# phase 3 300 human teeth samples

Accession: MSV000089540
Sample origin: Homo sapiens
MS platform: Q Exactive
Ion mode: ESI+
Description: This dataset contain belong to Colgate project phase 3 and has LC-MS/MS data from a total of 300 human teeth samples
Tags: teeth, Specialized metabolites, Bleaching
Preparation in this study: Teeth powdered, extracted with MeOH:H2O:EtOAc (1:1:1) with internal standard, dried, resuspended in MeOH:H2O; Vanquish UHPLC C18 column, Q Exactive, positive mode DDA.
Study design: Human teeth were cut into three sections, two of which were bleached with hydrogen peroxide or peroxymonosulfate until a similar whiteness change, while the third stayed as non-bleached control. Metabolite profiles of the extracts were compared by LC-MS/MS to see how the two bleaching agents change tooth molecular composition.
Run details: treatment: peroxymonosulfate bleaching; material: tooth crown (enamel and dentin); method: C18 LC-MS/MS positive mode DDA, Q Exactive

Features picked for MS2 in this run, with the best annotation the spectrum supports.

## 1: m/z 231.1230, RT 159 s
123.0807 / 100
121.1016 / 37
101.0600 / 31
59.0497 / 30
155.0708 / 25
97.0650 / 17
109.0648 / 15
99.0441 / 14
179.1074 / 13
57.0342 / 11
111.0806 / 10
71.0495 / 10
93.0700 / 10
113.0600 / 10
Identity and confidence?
Best ion formula, uncertain: C11H19O5+.
Annotated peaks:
  57.0342 = C3H5O+
  59.0497 = C3H7O+
  71.0495 = C4H7O+
  93.0700 = C7H9+
  97.0650 = C6H9O+
  99.0441 = C5H7O2+
  101.0600 = C5H9O2+
  109.0648 = C7H9O+
  111.0806 = C7H11O+
  113.0600 = C6H9O2+
  121.1016 = C9H13+
  155.0708 = C8H11O3+

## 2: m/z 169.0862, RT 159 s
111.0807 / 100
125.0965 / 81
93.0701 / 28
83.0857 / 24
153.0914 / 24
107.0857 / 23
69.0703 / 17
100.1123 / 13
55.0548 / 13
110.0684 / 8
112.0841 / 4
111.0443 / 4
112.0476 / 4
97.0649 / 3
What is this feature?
Composition C9H13O3+; not identified further.
Annotated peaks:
  55.0548 = C4H7+
  69.0703 = C5H9+
  83.0857 = C6H11+
  93.0701 = C7H9+
  107.0857 = C8H11+
  111.0443 = C6H7O2+
  111.0807 = C7H11O+
  125.0965 = C8H13O+

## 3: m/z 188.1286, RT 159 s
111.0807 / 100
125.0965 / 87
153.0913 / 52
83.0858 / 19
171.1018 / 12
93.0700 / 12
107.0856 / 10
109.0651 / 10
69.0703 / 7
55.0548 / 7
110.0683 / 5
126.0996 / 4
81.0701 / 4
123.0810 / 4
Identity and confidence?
Composition C9H18NO3+; not identified further. Likely class: Lactones.
Annotated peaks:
  55.0548 = C4H7+
  69.0703 = C5H9+
  83.0858 = C6H11+
  93.0700 = C7H9+
  107.0856 = C8H11+
  109.0651 = C7H9O+
  111.0807 = C7H11O+
  125.0965 = C8H13O+
  153.0913 = C9H13O2+
  171.1018 = C9H15O3+

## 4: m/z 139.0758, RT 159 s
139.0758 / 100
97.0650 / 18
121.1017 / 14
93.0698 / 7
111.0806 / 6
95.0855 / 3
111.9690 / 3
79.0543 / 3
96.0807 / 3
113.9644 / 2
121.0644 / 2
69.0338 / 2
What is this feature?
Composition C8H11O2+; not identified further.
Annotated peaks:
  69.0338 = C4H5O+
  79.0543 = C6H7+
  93.0698 = C7H9+
  95.0855 = C7H11+
  97.0650 = C6H9O+
  111.0806 = C7H11O+
  121.0644 = C8H9O+
  139.0758 = C8H11O2+ precursor
Chance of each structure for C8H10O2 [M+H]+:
  Anisyl alcohol, COc1ccc(CO)cc1: 0.05
  [(E)-hex-2-en-4-ynyl] acetate, CC#CC=CCOC(C)=O: 0.04
  3-Acetyl-2,5-dimethylfuran, CC(=O)c1cc(C)oc1C: 0.03
  other: 0.88

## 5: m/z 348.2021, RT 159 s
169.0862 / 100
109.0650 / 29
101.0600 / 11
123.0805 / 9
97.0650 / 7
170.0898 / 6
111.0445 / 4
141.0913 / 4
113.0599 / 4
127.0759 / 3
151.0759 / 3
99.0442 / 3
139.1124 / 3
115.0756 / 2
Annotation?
Ion C16H30NO7+, likely [M+NH4]+ of C16H26O7; structure open.
Annotated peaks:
  97.0650 = C6H9O+
  101.0600 = C5H9O2+
  109.0650 = C7H9O+
  111.0445 = C6H7O2+
  141.0913 = C8H13O2+
  169.0862 = C9H13O3+

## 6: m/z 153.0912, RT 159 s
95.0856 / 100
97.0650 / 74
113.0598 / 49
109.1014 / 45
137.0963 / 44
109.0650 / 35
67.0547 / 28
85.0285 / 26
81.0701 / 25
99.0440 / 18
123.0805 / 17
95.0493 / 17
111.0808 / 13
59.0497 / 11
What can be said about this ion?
Composition C9H13O2+; not identified further.
Annotated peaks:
  59.0497 = C3H7O+
  67.0547 = C5H7+
  81.0701 = C6H9+
  85.0285 = C4H5O2+
  95.0493 = C6H7O+
  95.0856 = C7H11+
  97.0650 = C6H9O+
  99.0440 = C5H7O2+
  109.0650 = C7H9O+
  109.1014 = C8H13+
  111.0808 = C7H11O+
  113.0598 = C6H9O2+

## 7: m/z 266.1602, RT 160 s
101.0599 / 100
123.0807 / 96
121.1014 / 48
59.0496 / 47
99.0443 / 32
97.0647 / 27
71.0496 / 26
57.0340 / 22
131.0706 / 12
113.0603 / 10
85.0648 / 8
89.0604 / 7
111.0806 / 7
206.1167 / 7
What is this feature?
Ion C11H24NO6+, likely [M+NH4]+ of C11H20O6; structure open.
Annotated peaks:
  57.0340 = C3H5O+
  59.0496 = C3H7O+
  71.0496 = C4H7O+
  85.0648 = C5H9O+
  89.0604 = C4H9O2+
  97.0647 = C6H9O+
  99.0443 = C5H7O2+
  101.0599 = C5H9O2+
  111.0806 = C7H11O+
  113.0603 = C6H9O2+
  121.1014 = C9H13+
  131.0706 = C6H11O3+

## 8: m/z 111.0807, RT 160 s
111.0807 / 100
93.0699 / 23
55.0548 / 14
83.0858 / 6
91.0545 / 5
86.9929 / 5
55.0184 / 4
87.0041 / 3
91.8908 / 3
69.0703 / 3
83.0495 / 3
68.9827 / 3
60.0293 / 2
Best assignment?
Composition C7H11O+; not identified further.
Annotated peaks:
  55.0184 = C3H3O+
  55.0548 = C4H7+
  69.0703 = C5H9+
  83.0495 = C5H7O+
  83.0858 = C6H11+
  93.0699 = C7H9+
  111.0807 = C7H11O+ precursor

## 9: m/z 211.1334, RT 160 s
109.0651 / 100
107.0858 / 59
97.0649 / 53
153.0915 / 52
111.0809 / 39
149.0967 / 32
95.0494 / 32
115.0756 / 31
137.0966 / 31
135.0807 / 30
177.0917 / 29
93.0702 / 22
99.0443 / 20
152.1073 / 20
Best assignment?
Composition C12H19O3+; not identified further.
Annotated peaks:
  93.0702 = C7H9+
  95.0494 = C6H7O+
  97.0649 = C6H9O+
  99.0443 = C5H7O2+
  107.0858 = C8H11+
  109.0651 = C7H9O+
  111.0809 = C7H11O+
  115.0756 = C6H11O2+
  135.0807 = C9H11O+
  137.0966 = C9H13O+
  149.0967 = C10H13O+
  153.0915 = C9H13O2+
  177.0917 = C11H13O2+

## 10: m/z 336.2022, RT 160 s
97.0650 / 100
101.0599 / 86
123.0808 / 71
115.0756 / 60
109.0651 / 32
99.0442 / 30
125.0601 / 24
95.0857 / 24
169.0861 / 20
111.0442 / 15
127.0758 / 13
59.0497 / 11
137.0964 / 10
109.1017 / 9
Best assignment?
Ion C15H30NO7+, likely [M+NH4]+ of C15H26O7; structure open.
Annotated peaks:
  59.0497 = C3H7O+
  95.0857 = C7H11+
  97.0650 = C6H9O+
  99.0442 = C5H7O2+
  101.0599 = C5H9O2+
  109.0651 = C7H9O+
  109.1017 = C8H13+
  111.0442 = C6H7O2+
  115.0756 = C6H11O2+
  125.0601 = C7H9O2+
  127.0758 = C7H11O2+
  137.0964 = C9H13O+
  169.0861 = C9H13O3+

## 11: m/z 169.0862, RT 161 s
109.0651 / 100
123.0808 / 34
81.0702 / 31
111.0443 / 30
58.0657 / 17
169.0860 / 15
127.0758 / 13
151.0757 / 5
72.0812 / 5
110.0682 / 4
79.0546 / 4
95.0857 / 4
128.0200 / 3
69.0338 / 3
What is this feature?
Composition C9H13O3+; not identified further.
Annotated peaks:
  81.0702 = C6H9+
  109.0651 = C7H9O+
  111.0443 = C6H7O2+
  127.0758 = C7H11O2+
  151.0757 = C9H11O2+
  169.0860 = C9H13O3+ precursor

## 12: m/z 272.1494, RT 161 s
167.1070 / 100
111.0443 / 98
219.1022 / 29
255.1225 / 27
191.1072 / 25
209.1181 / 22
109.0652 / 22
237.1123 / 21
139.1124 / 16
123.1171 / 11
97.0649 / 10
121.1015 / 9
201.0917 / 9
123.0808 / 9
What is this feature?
Ion C13H22NO5+, likely [M+NH4]+ of C13H18O5; structure open.
Annotated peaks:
  97.0649 = C6H9O+
  109.0652 = C7H9O+
  111.0443 = C6H7O2+
  121.1015 = C9H13+
  123.1171 = C9H15+
  139.1124 = C9H15O+
  167.1070 = C10H15O2+
  191.1072 = C12H15O2+
  201.0917 = C13H13O2+
  209.1181 = C12H17O3+
  219.1022 = C13H15O3+
  237.1123 = C13H17O4+
  255.1225 = C13H19O5+
